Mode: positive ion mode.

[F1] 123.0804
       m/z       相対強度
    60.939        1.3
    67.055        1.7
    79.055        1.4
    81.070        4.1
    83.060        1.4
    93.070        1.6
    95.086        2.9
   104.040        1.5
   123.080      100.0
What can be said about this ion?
C8H11O+; most likely C8H10O as [M+H]+. No structure assigned. Likely class: Phenols. Retention time: 10.9 min.
Peak formulas, by exact mass: 67.055 C5H7+ loss of C3H4O; 79.055 C6H7+ loss of C2H4O; 81.070 C6H9+ loss of C2H2O; 93.070 C7H9+ loss of CH2O; 95.086 C7H11+ loss of CO; 123.080 C8H11O+ (precursor)
Chance of each structure for C8H10O [M+H]+: 3,4-Xylenol, Cc1ccc(O)cc1C, p=0.08; 2,6-Xylenol, Cc1cccc(C)c1O, p=0.06; 4-Ethylphenol, CCc1ccc(O)cc1, p=0.05; 2,4-dimethylphenol, Cc1ccc(O)c(C)c1, p=0.04; 2,3-dimethylphenol, Cc1cccc(O)c1C, p=0.04; something else, p=0.73

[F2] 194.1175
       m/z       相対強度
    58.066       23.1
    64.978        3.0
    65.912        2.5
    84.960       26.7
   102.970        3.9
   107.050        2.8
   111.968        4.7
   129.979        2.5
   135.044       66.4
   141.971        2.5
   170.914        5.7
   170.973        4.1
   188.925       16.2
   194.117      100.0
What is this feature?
The ion is C11H16NO2+. Retention time: 12.3 min.
Peak formulas, by exact mass: 58.066 C3H8N+; 107.050 C7H7O+ loss of C4H9NO; 135.044 C8H7O2+ loss of C3H9N; 194.117 C11H16NO2+ (precursor)
Chance of each structure for C11H16NO2 [M]+: (4-carboxyphenyl)methyl-trimethylazanium, C[N+](C)(C)Cc1ccc(C(=O)O)cc1, p=0.32; (3-carboxyphenyl)methyl-trimethylazanium, C[N+](C)(C)Cc1cccc(C(=O)O)c1, p=0.05; something else, p=0.63

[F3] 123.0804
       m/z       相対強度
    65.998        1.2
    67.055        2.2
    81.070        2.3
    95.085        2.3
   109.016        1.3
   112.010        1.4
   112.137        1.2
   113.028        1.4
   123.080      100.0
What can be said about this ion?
The ion is C8H11O+. Retention time: 11.4 min.
Peak formulas, by exact mass: 67.055 C5H7+ loss of C3H4O; 81.070 C6H9+ loss of C2H2O; 95.085 C7H11+ loss of CO; 123.080 C8H11O+ (precursor)
Chance of each structure for C8H10O [M+H]+: 7-methyl-5-oxatetracyclo[4.2.0.01,7.02,4]octane, CC12CC13C1CC1OC23, p=0.12; 1,2,3,5-tetrahydropentalen-2-ol, OC1CC2=CCC=C2C1, p=0.05; something else, p=0.83

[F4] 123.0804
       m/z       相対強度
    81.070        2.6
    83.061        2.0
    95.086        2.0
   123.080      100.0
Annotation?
The ion is C8H11O+. Retention time: 10.4 min.
Peak formulas, by exact mass: 81.070 C6H9+ loss of C2H2O; 95.086 C7H11+ loss of CO; 123.080 C8H11O+ (precursor)

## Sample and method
Organism or sample type: Pseudomonas psychrophila
Mass spectrometer: Q Exactive
Preparation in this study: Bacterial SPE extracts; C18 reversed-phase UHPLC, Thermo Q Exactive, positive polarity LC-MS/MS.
Method: C18 RP, positive, Q Exactive
Study: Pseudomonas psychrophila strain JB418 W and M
